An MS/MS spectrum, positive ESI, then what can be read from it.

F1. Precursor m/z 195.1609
123.0919 7 C7H11N2+ (loss of C3H8N2)
124.0872 8 C6H10N3+ (loss of C4H9N)
125.1076 6 C7H13N2+ (loss of C3H6N2)
126.1029 6 C6H12N3+ (loss of C4H7N)
137.1074 7 C8H13N2+ (loss of C2H6N2)
138.1029 16 C7H12N3+ (loss of C3H7N)
150.1027 8 C8H12N3+ (loss of C2H7N)
152.1184 17 C8H14N3+ (loss of C2H5N)
178.1342 12 C10H16N3+ (loss of NH3)
195.1614 100 C10H19N4+ precursor
Identity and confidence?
Best ion formula, uncertain: C10H19N4+. Estimated probability 0.74. Observed at 33 s.

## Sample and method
Source given for the study: environmental samples
Acquired on: Q Exactive
Setting: coral reef, Moorea
Extract: solid-phase extraction (PPL)
Material: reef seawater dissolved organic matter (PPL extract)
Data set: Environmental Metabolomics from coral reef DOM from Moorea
